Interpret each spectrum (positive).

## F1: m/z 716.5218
> peak_mz 81.0700, relInt 32, id C6H9+
> peak_mz 83.0862, relInt 5, id C6H11+
> peak_mz 85.1017, relInt 5, id C6H13+
> peak_mz 93.0704, relInt 5, id C7H9+
> peak_mz 95.0856, relInt 34, id C7H11+
> peak_mz 109.1023, relInt 14
> peak_mz 121.1021, relInt 6, id C9H13+
> peak_mz 123.1182, relInt 4
> peak_mz 177.0568, relInt 20, id C13H7N+•
> peak_mz 194.0471, relInt 4
> peak_mz 291.1955, relInt 32, id C18H27O3+
> peak_mz 303.9591, relInt 4
> peak_mz 575.5031, relInt 100, id C37H67O4+
> peak_mz 576.5059, relInt 46
Assignment: Lipid: PE 34:2 (C39H74NO8P, [M+H]+). Eluted at 4.0 min.

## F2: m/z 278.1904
> peak_mz 80.9481, relInt 18
> peak_mz 84.0816, relInt 7, id C5H10N+
> peak_mz 91.0543, relInt 35, id C7H7+
> peak_mz 105.0700, relInt 32, id C8H9+
> peak_mz 117.0700, relInt 21, id C9H9+
> peak_mz 149.0236, relInt 11
> peak_mz 155.0876, relInt 9
> peak_mz 178.1251, relInt 17
> peak_mz 191.0856, relInt 17, id C15H11+ loss of C5H13N
> peak_mz 219.0609, relInt 8
> peak_mz 233.1327, relInt 40, id C18H17+ loss of C2H7N
> peak_mz 238.1436, relInt 22
> peak_mz 257.1100, relInt 9
> peak_mz 278.1899, relInt 100, id precursor
Assignment: The ion is C20H24N+. Likely class: Dibenzocycloheptenes. Eluted at 4.0 min.

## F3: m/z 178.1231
> peak_mz 88.0218, relInt 2
> peak_mz 91.0543, relInt 14, id C7H7+ loss of C4H9NO
> peak_mz 95.0492, relInt 2, id C6H7O+ loss of C5H9N
> peak_mz 97.9914, relInt 9
> peak_mz 116.0019, relInt 6
> peak_mz 119.0492, relInt 46, id C8H7O+ loss of C3H9N
> peak_mz 120.0525, relInt 5
> peak_mz 121.0648, relInt 7, id C8H9O+ loss of C3H7N
> peak_mz 122.0601, relInt 3, id C7H8NO+ loss of C4H8
> peak_mz 135.0316, relInt 3
> peak_mz 150.0551, relInt 35
> peak_mz 151.0587, relInt 3
> peak_mz 162.0548, relInt 2
> peak_mz 178.1227, relInt 100, id precursor
Assignment: The ion is C11H16NO+. Eluted at 3.0 min.

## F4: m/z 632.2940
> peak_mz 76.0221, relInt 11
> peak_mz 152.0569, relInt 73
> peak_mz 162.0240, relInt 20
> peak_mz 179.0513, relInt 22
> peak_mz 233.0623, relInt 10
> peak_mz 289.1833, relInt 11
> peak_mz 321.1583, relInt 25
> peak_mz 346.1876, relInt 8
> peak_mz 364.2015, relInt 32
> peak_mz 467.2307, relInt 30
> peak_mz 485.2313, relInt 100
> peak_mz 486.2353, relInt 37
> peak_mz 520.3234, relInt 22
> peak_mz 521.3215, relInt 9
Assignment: Unassigned. Eluted at 3.3 min.

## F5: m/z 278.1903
> peak_mz 84.0809, relInt 9, id C5H10N+
> peak_mz 91.0543, relInt 35, id C7H7+ benzyl/tropylium
> peak_mz 105.0700, relInt 28, id C8H9+
> peak_mz 117.0699, relInt 26, id C9H9+
> peak_mz 118.0732, relInt 3
> peak_mz 155.0856, relInt 8, id C12H11+
> peak_mz 179.0853, relInt 3, id C14H11+ loss of C6H13N
> peak_mz 191.0856, relInt 15, id C15H11+ loss of C5H13N
> peak_mz 192.0894, relInt 3
> peak_mz 205.1012, relInt 7, id C16H13+ (piece *C=C1c2ccccc2CCc2ccccc21)
> peak_mz 218.1092, relInt 7, id C17H14+•
> peak_mz 233.1326, relInt 42, id C18H17+ loss of C2H7N
> peak_mz 234.1359, relInt 11
> peak_mz 278.1901, relInt 100, id precursor
Assignment: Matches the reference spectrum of Amitriptyline. Formula C20H23N, ion [M+H]+, structure CN(C)CCC=C1c2ccccc2CCc2ccccc21. (Benzenoids / Dibenzocycloheptenes). Eluted at 3.8 min.

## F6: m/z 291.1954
> peak_mz 81.0701, relInt 19, id C6H9+
> peak_mz 95.0856, relInt 20, id C7H11+
> peak_mz 107.0855, relInt 19, id C8H11+
> peak_mz 111.0806, relInt 28, id C7H11O+
> peak_mz 123.0805, relInt 22, id C8H11O+
> peak_mz 145.1013, relInt 24, id C11H13+
> peak_mz 149.0962, relInt 20, id C10H13O+
> peak_mz 151.0754, relInt 100, id C9H11O2+
> peak_mz 189.1275, relInt 33, id C13H17O+
> peak_mz 207.1381, relInt 77, id C13H19O2+ loss of C5H8O
> peak_mz 208.1447, relInt 14, id C13H20O2+•
> peak_mz 233.1535, relInt 24, id C15H21O2+ loss of C3H6O
> peak_mz 273.1849, relInt 17, id C18H25O2+ loss of H2O
> peak_mz 291.1947, relInt 59, id precursor
Assignment: The ion is C18H27O3+. Eluted at 4.0 min.

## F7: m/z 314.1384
> peak_mz 91.0542, relInt 1
> peak_mz 93.0699, relInt 2, id C7H9+
> peak_mz 103.0542, relInt 1
> peak_mz 117.0334, relInt 2, id C8H5O+
> peak_mz 121.0648, relInt 31, id C8H9O+ (piece *CCc1ccc(O)cc1)
> peak_mz 122.0681, relInt 3
> peak_mz 145.0284, relInt 28, id C9H5O2+
> peak_mz 146.0317, relInt 3
> peak_mz 147.0438, relInt 1
> peak_mz 149.0595, relInt 1
> peak_mz 177.0546, relInt 100, id C10H9O3+ feruloyl acylium
> peak_mz 178.0580, relInt 13
> peak_mz 194.0811, relInt 1, id C10H12NO3+ (piece *NC(=O)C=Cc1ccc(O)c(OC)c1)
> peak_mz 314.1379, relInt 20, id precursor
Assignment: feruloyltyramine, C18H19NO4, [M+H]+, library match (level 2). SMILES COc1cc(C=CC(=O)NCCc2ccc(O)cc2)ccc1O. Compound class: Phenols. Eluted at 3.1 min.

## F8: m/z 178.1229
> peak_mz 81.0701, relInt 14, id C6H9+ loss of C5H7NO
> peak_mz 91.0543, relInt 20, id C7H7+ loss of C4H9NO
> peak_mz 93.0699, relInt 6, id C7H9+ loss of C4H7NO
> peak_mz 95.0856, relInt 14, id C7H11+ loss of C4H5NO
> peak_mz 97.9914, relInt 10
> peak_mz 105.0700, relInt 6, id C8H9+ loss of C3H7NO
> peak_mz 116.0020, relInt 8
> peak_mz 119.0493, relInt 48, id C8H7O+ loss of C3H9N
> peak_mz 119.0857, relInt 10, id C9H11+ loss of C2H5NO
> peak_mz 133.1012, relInt 9, id C10H13+ loss of CH3NO
> peak_mz 135.1169, relInt 9, id C10H15+ loss of HNCO
> peak_mz 150.0551, relInt 33
> peak_mz 161.1326, relInt 31
> peak_mz 178.1228, relInt 100, id precursor
Assignment: The ion is C11H16NO+. Eluted at 3.8 min.

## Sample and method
Source: Zea mays
Instrument: Q-Exactive
Preparation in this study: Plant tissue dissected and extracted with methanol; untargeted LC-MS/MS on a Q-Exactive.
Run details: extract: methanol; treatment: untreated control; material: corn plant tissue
Title: Corn-Bacillus Interaction V
